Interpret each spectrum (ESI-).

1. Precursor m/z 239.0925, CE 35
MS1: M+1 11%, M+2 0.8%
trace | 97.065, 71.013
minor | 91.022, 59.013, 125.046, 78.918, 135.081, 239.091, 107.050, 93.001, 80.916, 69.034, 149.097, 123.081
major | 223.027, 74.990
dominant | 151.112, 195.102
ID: Ion C12H15O5-, likely [M-H]- of C12H16O5; structure open. It comes off at 2.6 min.
Candidates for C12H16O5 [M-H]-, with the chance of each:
CMPF, CCCc1oc(CCC(=O)O)c(C(=O)O)c1C: 30%
2-carboxyethyl-5-furanpentanoic acid, O=C(O)CCCCc1ccc(CCC(=O)O)o1: 4%
5-(2-carboxyethyl)-3-methyl-4-propylfuran-2-carboxylic acid, CCCc1c(CCC(=O)O)oc(C(=O)O)c1C: 4%
not listed: 62%
Assigned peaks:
239.091 = C12H15O5- (precursor)
195.102 = C11H15O3- (CO2 lost)
151.112 = C10H15O- (C2O4 lost)
149.097 = C10H13O- (C2H2O4 lost)
135.081 = C9H11O- (C3H4O4 lost)
123.081 = C8H11O- (C4H4O4 lost)
107.050 = C7H7O- (C5H8O4 lost)
69.034 = C4H5O- (C8H10O4 lost)
59.013 = C2H3O2- (C10H12O3 lost)

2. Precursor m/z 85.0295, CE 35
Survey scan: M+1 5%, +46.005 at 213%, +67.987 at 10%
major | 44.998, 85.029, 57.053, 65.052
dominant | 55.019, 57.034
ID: Ion formula C4H5O2-; adduct and structure open. It comes off at 2.6 min.
Assigned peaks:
85.029 = C4H5O2- (precursor)
57.034 = C3H5O- (CO lost)
55.019 = C3H3O- (CH2O lost)
44.998 = CHO2- (C3H4 lost)

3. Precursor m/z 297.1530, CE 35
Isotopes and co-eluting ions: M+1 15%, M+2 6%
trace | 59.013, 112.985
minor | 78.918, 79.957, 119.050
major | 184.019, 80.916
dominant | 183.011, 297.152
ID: Ion C16H25O3S-, likely [M-H]- of C16H26O3S; structure open. Likely class: Benzene and substituted derivatives. It comes off at 2.6 min.
Assigned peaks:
297.152 = C16H25O3S- (precursor)
184.019 = C8H8O3S-•
183.011 = C8H7O3S- (C8H18 lost)
119.050 = C8H7O- (C8H18O2S lost)

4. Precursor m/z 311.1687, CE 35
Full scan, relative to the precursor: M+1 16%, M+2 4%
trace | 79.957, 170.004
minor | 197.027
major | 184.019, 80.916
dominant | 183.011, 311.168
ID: Ion C17H27O3S-, likely [M-H]- of C17H28O3S; structure open. It comes off at 2.6 min.
Candidates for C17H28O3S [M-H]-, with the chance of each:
4-undecan-3-ylbenzenesulfonic acid, CCCCCCCCC(CC)c1ccc(S(=O)(=O)O)cc1: 13%
4-undecan-6-ylbenzenesulfonic acid, CCCCCC(CCCCC)c1ccc(S(=O)(=O)O)cc1: 11%
C11-LAS, CCCCCCC(CCCC)c1ccc(S(=O)(=O)O)cc1: 7%
4-undecan-2-ylbenzenesulfonic acid, CCCCCCCCCC(C)c1ccc(S(=O)(=O)O)cc1: 7%
not listed: 62%
Assigned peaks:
311.168 = C17H27O3S- (precursor)
197.027 = C9H9O3S- (C8H18 lost)
184.019 = C8H8O3S-•
183.011 = C8H7O3S- (C9H20 lost)

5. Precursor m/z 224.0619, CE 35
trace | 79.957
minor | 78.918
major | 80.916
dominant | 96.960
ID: No confident match or formula. It comes off at 2.6 min.

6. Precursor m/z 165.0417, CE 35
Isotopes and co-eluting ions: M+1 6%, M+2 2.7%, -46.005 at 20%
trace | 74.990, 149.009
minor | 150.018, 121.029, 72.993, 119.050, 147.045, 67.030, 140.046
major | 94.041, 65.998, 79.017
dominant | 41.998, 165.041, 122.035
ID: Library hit: 3-Methylxanthine; C6H6N4O2; [M-H]-; c12nc[nH]c1c(=O)[nH]c(=O)n2C. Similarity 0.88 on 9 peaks. It comes off at 2.7 min.
Assigned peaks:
165.041 = C6H5N4O2- (precursor)
122.035 = C5H4N3O- (HNCO lost)
94.041 = C4H4N3- (C2HNO2 lost)
79.017 = C3HN3-•
67.030 = C3H3N2- (C3H2N2O2 lost)
65.998 = C3NO- (C3H5N3O lost)
41.998 = CNO- cyanate

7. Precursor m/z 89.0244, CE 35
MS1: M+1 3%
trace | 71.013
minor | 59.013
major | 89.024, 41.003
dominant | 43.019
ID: Ion formula C3H5O3-; adduct and structure open. It comes off at 2.7 min.
Assigned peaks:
89.024 = C3H5O3- (precursor)
59.013 = C2H3O2- (CH2O lost)
43.019 = C2H3O- (CH2O2 lost)
41.003 = C2HO- (CH4O2 lost)

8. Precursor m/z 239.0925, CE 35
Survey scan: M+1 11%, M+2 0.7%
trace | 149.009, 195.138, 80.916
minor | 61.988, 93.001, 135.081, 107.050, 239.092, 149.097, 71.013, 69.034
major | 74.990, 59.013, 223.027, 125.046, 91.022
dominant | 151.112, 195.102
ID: Ion C12H15O5-, likely [M-H]- of C12H16O5; structure open. It comes off at 2.7 min.
Candidates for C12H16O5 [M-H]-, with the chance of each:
CMPF, CCCc1oc(CCC(=O)O)c(C(=O)O)c1C: 30%
2-carboxyethyl-5-furanpentanoic acid, O=C(O)CCCCc1ccc(CCC(=O)O)o1: 4%
5-(2-carboxyethyl)-3-methyl-4-propylfuran-2-carboxylic acid, CCCc1c(CCC(=O)O)oc(C(=O)O)c1C: 4%
not listed: 62%
Assigned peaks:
239.092 = C12H15O5- (precursor)
195.102 = C11H15O3- (CO2 lost)
151.112 = C10H15O- (C2O4 lost)
149.097 = C10H13O- (C2H2O4 lost)
135.081 = C9H11O- (C3H4O4 lost)
107.050 = C7H7O- (C5H8O4 lost)
71.013 = C3H3O2- (C9H12O3 lost)
69.034 = C4H5O- (C8H10O4 lost)
59.013 = C2H3O2- (C10H12O3 lost)

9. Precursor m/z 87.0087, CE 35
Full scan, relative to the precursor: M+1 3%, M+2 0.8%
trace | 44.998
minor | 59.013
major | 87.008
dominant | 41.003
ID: Ion formula C3H3O3-; adduct and structure open. It comes off at 2.7 min.
Assigned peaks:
87.008 = C3H3O3- (precursor)
59.013 = C2H3O2- (CO lost)
41.003 = C2HO- (CH2O2 lost)

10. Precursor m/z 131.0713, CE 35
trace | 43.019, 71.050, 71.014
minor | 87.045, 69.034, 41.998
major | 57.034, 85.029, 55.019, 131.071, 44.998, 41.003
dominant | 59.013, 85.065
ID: Ion formula C6H11O3-; adduct and structure open. It comes off at 2.7 min.
Assigned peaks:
131.071 = C6H11O3- (precursor)
87.045 = C4H7O2- (C2H4O lost)
85.065 = C5H9O- (CH2O2 lost)
85.029 = C4H5O2- (C2H6O lost)
69.034 = C4H5O- (C2H6O2 lost)
59.013 = C2H3O2- (C4H8O lost)
57.034 = C3H5O- (C3H6O2 lost)
55.019 = C3H3O- (C3H8O2 lost)
44.998 = CHO2- (C5H10O lost)
41.003 = C2HO- (C4H10O2 lost)

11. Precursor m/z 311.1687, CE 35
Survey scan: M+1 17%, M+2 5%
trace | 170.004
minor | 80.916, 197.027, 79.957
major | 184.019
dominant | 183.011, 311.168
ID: Ion C17H27O3S-, likely [M-H]- of C17H28O3S; structure open. Likely class: Benzene and substituted derivatives. It comes off at 2.7 min.
Candidates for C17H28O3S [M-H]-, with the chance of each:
4-undecan-3-ylbenzenesulfonic acid, CCCCCCCCC(CC)c1ccc(S(=O)(=O)O)cc1: 13%
4-undecan-6-ylbenzenesulfonic acid, CCCCCC(CCCCC)c1ccc(S(=O)(=O)O)cc1: 11%
C11-LAS, CCCCCCC(CCCC)c1ccc(S(=O)(=O)O)cc1: 7%
4-undecan-2-ylbenzenesulfonic acid, CCCCCCCCCC(C)c1ccc(S(=O)(=O)O)cc1: 7%
not listed: 62%
Assigned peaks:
311.168 = C17H27O3S- (precursor)
197.027 = C9H9O3S- (C8H18 lost)
184.019 = C8H8O3S-•
183.011 = C8H7O3S- (C9H20 lost)

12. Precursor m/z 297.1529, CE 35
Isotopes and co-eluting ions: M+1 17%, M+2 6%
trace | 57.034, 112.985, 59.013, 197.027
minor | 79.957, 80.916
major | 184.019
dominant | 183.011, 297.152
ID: Ion C16H25O3S-, likely [M-H]- of C16H26O3S; structure open. It comes off at 2.7 min.
Candidates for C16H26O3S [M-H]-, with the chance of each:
4-decan-3-ylbenzenesulfonic acid, CCCCCCCC(CC)c1ccc(S(=O)(=O)O)cc1: 12%
4-decan-2-ylbenzenesulfonic acid, CCCCCCCCC(C)c1ccc(S(=O)(=O)O)cc1: 7%
4-decylbenzenesulfonic acid, CCCCCCCCCCc1ccc(S(=O)(=O)O)cc1: 5%
4-decan-5-ylbenzenesulfonic acid, CCCCCC(CCCC)c1ccc(S(=O)(=O)O)cc1: 4%
C10-LAS, CCCCCCC(CCC)c1ccc(S(=O)(=O)O)cc1: 4%
not listed: 68%
Assigned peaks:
297.152 = C16H25O3S- (precursor)
184.019 = C8H8O3S-•
183.011 = C8H7O3S- (C8H18 lost)

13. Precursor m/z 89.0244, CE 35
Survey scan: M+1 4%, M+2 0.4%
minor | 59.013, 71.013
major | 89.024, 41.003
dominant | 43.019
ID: Ion formula C3H5O3-; adduct and structure open. It comes off at 2.7 min.
Assigned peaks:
89.024 = C3H5O3- (precursor)
71.013 = C3H3O2- (H2O lost)
59.013 = C2H3O2- (CH2O lost)
43.019 = C2H3O- (CH2O2 lost)
41.003 = C2HO- (CH4O2 lost)

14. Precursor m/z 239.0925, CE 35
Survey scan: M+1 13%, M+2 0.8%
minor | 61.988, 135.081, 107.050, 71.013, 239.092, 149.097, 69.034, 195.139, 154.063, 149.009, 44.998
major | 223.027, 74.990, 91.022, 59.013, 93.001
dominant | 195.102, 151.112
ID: Ion formula C12H15O5-; adduct and structure open. It comes off at 2.8 min.
Assigned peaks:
239.092 = C12H15O5- (precursor)
195.102 = C11H15O3- (CO2 lost)
151.112 = C10H15O- (C2O4 lost)
149.097 = C10H13O- (C2H2O4 lost)
135.081 = C9H11O- (C3H4O4 lost)
107.050 = C7H7O- (C5H8O4 lost)
71.013 = C3H3O2- (C9H12O3 lost)
69.034 = C4H5O- (C8H10O4 lost)
59.013 = C2H3O2- (C10H12O3 lost)
44.998 = CHO2- (C11H14O3 lost)

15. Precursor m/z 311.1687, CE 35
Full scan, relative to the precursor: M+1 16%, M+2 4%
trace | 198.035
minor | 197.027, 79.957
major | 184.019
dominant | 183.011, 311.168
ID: Ion C17H27O3S-, likely [M-H]- of C17H28O3S; structure open. It comes off at 2.8 min.
Candidates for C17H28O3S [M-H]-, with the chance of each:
4-undecan-3-ylbenzenesulfonic acid, CCCCCCCCC(CC)c1ccc(S(=O)(=O)O)cc1: 13%
4-undecan-6-ylbenzenesulfonic acid, CCCCCC(CCCCC)c1ccc(S(=O)(=O)O)cc1: 11%
C11-LAS, CCCCCCC(CCCC)c1ccc(S(=O)(=O)O)cc1: 7%
4-undecan-2-ylbenzenesulfonic acid, CCCCCCCCCC(C)c1ccc(S(=O)(=O)O)cc1: 7%
not listed: 62%
Assigned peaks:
311.168 = C17H27O3S- (precursor)
197.027 = C9H9O3S- (C8H18 lost)
184.019 = C8H8O3S-•
183.011 = C8H7O3S- (C9H20 lost)

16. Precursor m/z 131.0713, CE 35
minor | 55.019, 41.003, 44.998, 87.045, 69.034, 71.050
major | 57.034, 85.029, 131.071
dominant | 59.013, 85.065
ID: Ion formula C6H11O3-; adduct and structure open. It comes off at 2.8 min.
Assigned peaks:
131.071 = C6H11O3- (precursor)
87.045 = C4H7O2- (C2H4O lost)
85.065 = C5H9O- (CH2O2 lost)
85.029 = C4H5O2- (C2H6O lost)
71.050 = C4H7O- (C2H4O2 lost)
69.034 = C4H5O- (C2H6O2 lost)
59.013 = C2H3O2- (C4H8O lost)
57.034 = C3H5O- (C3H6O2 lost)
55.019 = C3H3O- (C3H8O2 lost)
44.998 = CHO2- (C5H10O lost)
41.003 = C2HO- (C4H10O2 lost)

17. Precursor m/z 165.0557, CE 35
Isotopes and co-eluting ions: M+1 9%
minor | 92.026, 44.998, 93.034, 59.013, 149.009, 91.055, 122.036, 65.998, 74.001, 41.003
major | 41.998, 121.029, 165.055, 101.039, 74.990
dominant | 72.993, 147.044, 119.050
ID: [M-H]- of C9H10O3. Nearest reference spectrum 3-phenyllactic acid, O=C(O)C(O)Cc1ccccc1; the fit is partial, so an isomer is as likely. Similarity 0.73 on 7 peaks. It comes off at 2.8 min.
Assigned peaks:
165.055 = C9H9O3- (precursor)
147.044 = C9H7O2- (H2O lost)
119.050 = C8H7O- (CH2O2 lost)
101.039 = C8H5- (CH2O2 + H2O lost)
91.055 = C7H7- (C2H2O3 lost)
72.993 = C2HO3- (C7H8 lost)
44.998 = CHO2- (C8H8O lost)

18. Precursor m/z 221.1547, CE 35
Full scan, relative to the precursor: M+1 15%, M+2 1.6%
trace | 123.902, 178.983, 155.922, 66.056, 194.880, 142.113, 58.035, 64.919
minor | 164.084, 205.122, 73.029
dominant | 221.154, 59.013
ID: Ion C14H21O2-, likely [M-H]- of C14H22O2; structure open. It comes off at 2.8 min.
Candidates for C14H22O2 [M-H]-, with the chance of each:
2,5-Di-tert-butylhydroquinone, CC(C)(C)c1cc(O)c(C(C)(C)C)cc1O: 33%
2,6-Di-tert-butylhydroquinone, CC(C)(C)c1cc(O)cc(C(C)(C)C)c1O: 14%
not listed: 53%
Assigned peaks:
221.154 = C14H21O2- (precursor)
205.122 = C13H17O2- (CH4 lost)
73.029 = C3H5O2- (C11H16 lost)
59.013 = C2H3O2- (C12H18 lost)

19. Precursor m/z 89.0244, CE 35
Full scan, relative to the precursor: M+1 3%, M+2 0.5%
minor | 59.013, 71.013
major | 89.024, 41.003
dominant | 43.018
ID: Ion formula C3H5O3-; adduct and structure open. It comes off at 2.8 min.
Assigned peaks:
89.024 = C3H5O3- (precursor)
71.013 = C3H3O2- (H2O lost)
59.013 = C2H3O2- (CH2O lost)
43.018 = C2H3O- (CH2O2 lost)
41.003 = C2HO- (CH4O2 lost)

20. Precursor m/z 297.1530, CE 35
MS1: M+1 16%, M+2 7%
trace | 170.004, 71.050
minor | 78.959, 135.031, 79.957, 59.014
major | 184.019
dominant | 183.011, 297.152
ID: Ion C16H25O3S-, likely [M-H]- of C16H26O3S; structure open. Likely class: Benzene and substituted derivatives. It comes off at 2.8 min.
Candidates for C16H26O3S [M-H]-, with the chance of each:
4-decan-2-ylbenzenesulfonic acid, CCCCCCCCC(C)c1ccc(S(=O)(=O)O)cc1: 6%
4-decan-3-ylbenzenesulfonic acid, CCCCCCCC(CC)c1ccc(S(=O)(=O)O)cc1: 6%
not listed: 88%
Assigned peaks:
297.152 = C16H25O3S- (precursor)
184.019 = C8H8O3S-•
183.011 = C8H7O3S- (C8H18 lost)
59.014 = C2H3O2-

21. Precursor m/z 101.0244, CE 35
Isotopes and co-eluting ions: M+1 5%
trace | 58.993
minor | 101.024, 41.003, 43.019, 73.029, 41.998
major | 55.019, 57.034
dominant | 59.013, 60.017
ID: Ion formula C4H5O3-; adduct and structure open. It comes off at 2.8 min.
Assigned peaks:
101.024 = C4H5O3- (precursor)
73.029 = C3H5O2- (CO lost)
59.013 = C2H3O2- (C2H2O lost)
57.034 = C3H5O- (CO2 lost)
55.019 = C3H3O- (CH2O2 lost)
43.019 = C2H3O- (C2H2O2 lost)
41.003 = C2HO- (C2H4O2 lost)

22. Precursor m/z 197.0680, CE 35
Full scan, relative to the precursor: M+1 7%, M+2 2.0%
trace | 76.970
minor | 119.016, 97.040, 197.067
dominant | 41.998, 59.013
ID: Ion C7H9N4O3-, likely [M-H]- of C7H10N4O3; structure open. It comes off at 2.8 min.
Assigned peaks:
197.067 = C7H9N4O3- (precursor)
97.040 = C4H5N2O- (C3H4N2O2 lost)
59.013 = C2H3O2- (C5H6N4O lost)
41.998 = CNO- (C6H9N3O2 lost)

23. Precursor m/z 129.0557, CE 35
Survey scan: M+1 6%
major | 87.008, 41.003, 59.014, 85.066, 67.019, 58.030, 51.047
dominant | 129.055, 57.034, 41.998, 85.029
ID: Ion formula C6H9O3-; adduct and structure open. It comes off at 2.9 min.
Assigned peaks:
129.055 = C6H9O3- (precursor)
87.008 = C3H3O3- (C3H6 lost)
85.066 = C5H9O- (CO2 lost)
85.029 = C4H5O2- (C2H4O lost)
67.019 = C4H3O- (C2H6O2 lost)
59.014 = C2H3O2- (C4H6O lost)
57.034 = C3H5O- (C3H4O2 lost)
41.003 = C2HO- (C4H8O2 lost)

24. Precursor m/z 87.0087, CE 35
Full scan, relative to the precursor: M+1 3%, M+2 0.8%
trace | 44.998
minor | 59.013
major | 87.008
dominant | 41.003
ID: Ion formula C3H3O3-; adduct and structure open. It comes off at 2.9 min.
Assigned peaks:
87.008 = C3H3O3- (precursor)
59.013 = C2H3O2- (CO lost)
41.003 = C2HO- (CH2O2 lost)

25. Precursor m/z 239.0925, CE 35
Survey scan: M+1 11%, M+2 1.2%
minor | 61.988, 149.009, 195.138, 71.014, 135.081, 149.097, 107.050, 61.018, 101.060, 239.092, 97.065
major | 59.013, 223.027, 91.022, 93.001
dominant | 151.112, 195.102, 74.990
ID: Ion formula C12H15O5-; adduct and structure open. It comes off at 2.9 min.
Assigned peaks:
239.092 = C12H15O5- (precursor)
195.102 = C11H15O3- (CO2 lost)
151.112 = C10H15O- (C2O4 lost)
149.097 = C10H13O- (C2H2O4 lost)
135.081 = C9H11O- (C3H4O4 lost)
107.050 = C7H7O- (C5H8O4 lost)
101.060 = C5H9O2- (C7H6O3 lost)
97.065 = C6H9O- (C6H6O4 lost)
71.014 = C3H3O2- (C9H12O3 lost)
59.013 = C2H3O2- (C10H12O3 lost)

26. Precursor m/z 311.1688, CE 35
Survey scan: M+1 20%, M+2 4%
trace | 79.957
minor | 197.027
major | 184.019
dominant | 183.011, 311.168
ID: Ion C17H27O3S-, likely [M-H]- of C17H28O3S; structure open. It comes off at 2.9 min.
Candidates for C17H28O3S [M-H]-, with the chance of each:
4-undecan-3-ylbenzenesulfonic acid, CCCCCCCCC(CC)c1ccc(S(=O)(=O)O)cc1: 13%
4-undecan-6-ylbenzenesulfonic acid, CCCCCC(CCCCC)c1ccc(S(=O)(=O)O)cc1: 11%
C11-LAS, CCCCCCC(CCCC)c1ccc(S(=O)(=O)O)cc1: 7%
4-undecan-2-ylbenzenesulfonic acid, CCCCCCCCCC(C)c1ccc(S(=O)(=O)O)cc1: 7%
not listed: 62%
Assigned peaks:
311.168 = C17H27O3S- (precursor)
197.027 = C9H9O3S- (C8H18 lost)
184.019 = C8H8O3S-•
183.011 = C8H7O3S- (C9H20 lost)

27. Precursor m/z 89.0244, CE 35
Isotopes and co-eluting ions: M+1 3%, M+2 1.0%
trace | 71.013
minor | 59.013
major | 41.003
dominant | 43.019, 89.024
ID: Ion formula C3H5O3-; adduct and structure open. It comes off at 2.9 min.
Assigned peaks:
89.024 = C3H5O3- (precursor)
59.013 = C2H3O2- (CH2O lost)
43.019 = C2H3O- (CH2O2 lost)
41.003 = C2HO- (CH4O2 lost)

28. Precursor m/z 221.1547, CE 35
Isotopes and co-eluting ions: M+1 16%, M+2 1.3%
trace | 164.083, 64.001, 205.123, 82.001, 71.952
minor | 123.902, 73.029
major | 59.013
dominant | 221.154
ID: Ion C14H21O2-, likely [M-H]- of C14H22O2; structure open. It comes off at 2.9 min.
Candidates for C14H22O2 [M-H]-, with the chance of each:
2,5-Di-tert-butylhydroquinone, CC(C)(C)c1cc(O)c(C(C)(C)C)cc1O: 33%
2,6-Di-tert-butylhydroquinone, CC(C)(C)c1cc(O)cc(C(C)(C)C)c1O: 14%
not listed: 53%
Assigned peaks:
221.154 = C14H21O2- (precursor)
205.123 = C13H17O2- (CH4 lost)
73.029 = C3H5O2- (C11H16 lost)
59.013 = C2H3O2- (C12H18 lost)

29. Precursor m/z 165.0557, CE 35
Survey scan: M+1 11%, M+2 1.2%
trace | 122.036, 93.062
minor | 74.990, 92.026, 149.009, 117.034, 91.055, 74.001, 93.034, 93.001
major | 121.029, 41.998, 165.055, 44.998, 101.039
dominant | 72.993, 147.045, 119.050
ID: C9H10O3, [M-H]-: 3-phenyllactic acid or an isomer (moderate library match). O=C(O)C(O)Cc1ccccc1. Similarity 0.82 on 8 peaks. It comes off at 2.9 min.
Assigned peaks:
165.055 = C9H9O3- (precursor)
147.045 = C9H7O2- (H2O lost)
119.050 = C8H7O- (CH2O2 lost)
117.034 = C8H5O- (CH4O2 lost)
101.039 = C8H5- (CH2O2 + H2O lost)
91.055 = C7H7- (C2H2O3 lost)
72.993 = C2HO3- (C7H8 lost)
44.998 = CHO2- (C8H8O lost)

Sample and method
Organism or sample type: Homo sapiens
Mass spectrometer: Thermo Orbitrap Fusion Lumos Tribrid
Time: day 28 after CAR T infusion
Treatment: CD19 CAR T cell therapy
Material: bone marrow serum
Method: HILIC negative
Clinical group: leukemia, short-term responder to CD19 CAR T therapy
Sample metadata: sample source: Bone marrow serum
Project: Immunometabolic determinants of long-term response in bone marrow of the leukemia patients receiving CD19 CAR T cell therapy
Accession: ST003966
